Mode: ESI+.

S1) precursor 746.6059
81.070 3;
83.085 3;
85.101 41 (C6H13+);
95.085 4;
97.101 4;
99.117 6 (C7H15+);
109.101 3;
113.132 4 (C8H17+);
127.148 4;
141.164 2;
265.252 3;
308.295 8 (C20H38NO+);
322.310 3;
353.304 6 (C22H41O3+);
354.308 9;
355.311 4;
605.586 100 (C40H77O3+);
606.590 11
Annotation: Composition C42H85NO7P+; not identified further. Class: Glycerophospholipids. Retention time: 1044 s. CE 30.

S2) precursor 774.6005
83.085 5 (C6H11+);
85.101 4;
95.085 9 (C7H11+);
97.101 5 (C7H13+);
109.101 5 (C8H13+);
111.117 3;
121.101 3;
123.117 3;
135.116 3;
184.074 5;
294.278 3;
633.582 100 (C41H77O4+);
634.585 12
Annotation: Fragments are those of a phosphatidylethanolamine. Mass fits PE 38:1, C43H84NO8P, as [M+H]+. Retention time: 1045 s. CE 30.

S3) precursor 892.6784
105.031 3;
108.048 4;
184.073 100 (C5H15NO4P+);
221.908 4;
507.948 4;
783.898 4
Annotation: Lipid: PC 44:5 (C52H94NO8P, [M+H]+). Retention time: 1045 s. CE 30.

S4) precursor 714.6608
79.946 5;
83.049 19 (C5H7O+);
85.065 17 (C5H9O+);
95.049 9 (C6H7O+);
113.059 100 (C6H9O2+);
173.081 41 (C8H13O4+);
380.139 4;
513.346 5
Annotation: Formula only (level 4): C43H84O6, [M+NH4]+. Retention time: 1046 s. CE 30.

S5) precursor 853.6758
142.922 2;
146.982 8 (C2H5NaO4P+);
670.462 4;
670.610 100;
671.617 8;
794.602 81 (C44H86NNaO7P+ (loss of C3H9N));
795.610 10;
853.668 21 (C47H95N2NaO7P+ (precursor))
Annotation: [M+Na]+ of SM 42:1;O3, C47H95N2O7P. Retention time: 1047 s. CE 30.

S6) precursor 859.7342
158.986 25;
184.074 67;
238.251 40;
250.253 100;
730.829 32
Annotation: Not annotated. Retention time: 1048 s. CE 30.

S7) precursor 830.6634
184.073 100 (C5H15NO4P+)
Annotation: [M+H]+ of PC 39:1, C47H92NO8P. Retention time: 1049 s. CE 30.

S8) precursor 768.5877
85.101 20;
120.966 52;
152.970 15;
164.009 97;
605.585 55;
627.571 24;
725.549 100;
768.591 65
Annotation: Unknown. Retention time: 1049 s. CE 30.

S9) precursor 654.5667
85.064 39 (C5H9O+);
95.086 29 (C7H11+);
383.316 91;
395.314 100 (C24H43O4+);
533.199 21;
535.471 87 (C34H63O4+)
Annotation: Ion C39H76NO6+, likely [M+NH4]+ of C39H72O6; structure open. Class: Glycerolipids. Retention time: 1050 s. CE 30.

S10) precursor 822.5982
109.101 11 (C8H13+);
120.966 58;
164.008 100 (C2H8NNaO4P+);
184.073 19;
509.294 9;
659.598 63;
681.583 67;
682.590 19 (C41H81NO4P+);
779.559 39;
822.604 24 (C45H86NNaO8P+ (precursor))
Annotation: Composition C45H86NNaO8P+; not identified further. Retention time: 1050 s. CE 30.

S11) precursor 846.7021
184.073 3;
238.254 5;
250.253 21 (C17H32N+);
251.236 8 (C17H31O+);
268.263 53 (C17H34NO+);
269.267 3;
282.278 2;
286.274 22 (C17H36NO2+);
304.286 3;
398.400 5;
630.622 5;
648.503 2;
648.629 19 (C42H82NO3+);
666.640 100 (C42H84NO4+);
667.644 11;
684.651 8 (C42H86NO5+)
Annotation: Ion C48H96NO10+, likely [M+H]+ of C48H95NO10; structure open. Class: Sphingolipids. Retention time: 1051 s. CE 30.

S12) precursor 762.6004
81.070 4 (C6H9+);
83.086 6 (C6H11+);
85.101 3;
95.085 7 (C7H11+);
97.101 5 (C7H13+);
109.101 8 (C8H13+);
111.117 3;
123.117 4 (C9H15+);
125.133 3;
137.133 3;
151.147 2;
152.821 3;
184.074 3;
602.036 3;
621.581 100 (C40H77O4+);
622.587 10
Annotation: Level 3: PE 37:0 | C42H84NO8P | [M+H]+. Retention time: 1051 s. CE 30.

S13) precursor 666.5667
77.881 7;
81.070 9 (C6H9+);
83.085 8 (C6H11+);
95.085 27 (C7H11+);
102.128 8;
109.100 12 (C8H13+);
121.101 8 (C9H13+);
125.133 8 (C9H17+);
135.117 9 (C10H15+);
149.133 10 (C11H17+);
251.237 11 (C17H31O+);
265.253 11;
268.265 19;
286.276 12;
367.284 62 (C22H39O4+);
381.299 100 (C23H41O4+);
514.367 7;
589.522 23;
648.625 9
Annotation: Ion C40H76NO6+, likely [M+NH4]+ of C40H72O6; structure open. Retention time: 1051 s. CE 30.

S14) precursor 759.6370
135.117 8 (C10H15+);
184.074 11 (C12H10NO+);
206.136 6;
250.253 57 (C17H32N+);
258.711 6;
353.307 8;
392.389 25;
600.607 100 (C41H78NO+);
601.613 13;
618.619 97 (C41H80NO2+);
619.625 11;
676.602 6
Annotation: Composition C43H88N2O6P+; not identified further. Class: Organic phosphoric acids and derivatives. Retention time: 1051 s. CE 30.

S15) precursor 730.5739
79.055 11;
81.070 14 (C6H9+);
83.085 12 (C6H11+);
158.163 11;
202.242 10;
339.289 100 (C21H39O3+);
392.295 17 (C27H38NO+);
495.299 12
Annotation: Composition C41H81NO7P+; not identified further. Retention time: 1051 s. CE 30.

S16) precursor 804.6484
86.096 2;
184.073 100 (C5H15NO4P+);
185.077 7
Annotation: Ion C45H91NO8P+, likely [M+H]+ of C45H90NO8P; structure open. Retention time: 1053 s. CE 30.

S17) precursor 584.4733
89.059 89 (C4H9O2+);
102.128 27;
133.086 100 (C6H13O3+);
141.021 19;
177.112 24 (C8H17O4+);
218.924 19;
371.230 26
Annotation: Composition C30H66NO9+; not identified further. Retention time: 1053 s. CE 30.

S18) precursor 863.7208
184.073 100 (C5H15NO4P+)
Annotation: Composition C48H100N2O8P+; not identified further. Retention time: 1054 s. CE 30.

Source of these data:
Mass spectrometer: Thermo Orbitrap ID-X Tribrid
Method: positive mode lipidomics, C18
Run type: pooled QC
This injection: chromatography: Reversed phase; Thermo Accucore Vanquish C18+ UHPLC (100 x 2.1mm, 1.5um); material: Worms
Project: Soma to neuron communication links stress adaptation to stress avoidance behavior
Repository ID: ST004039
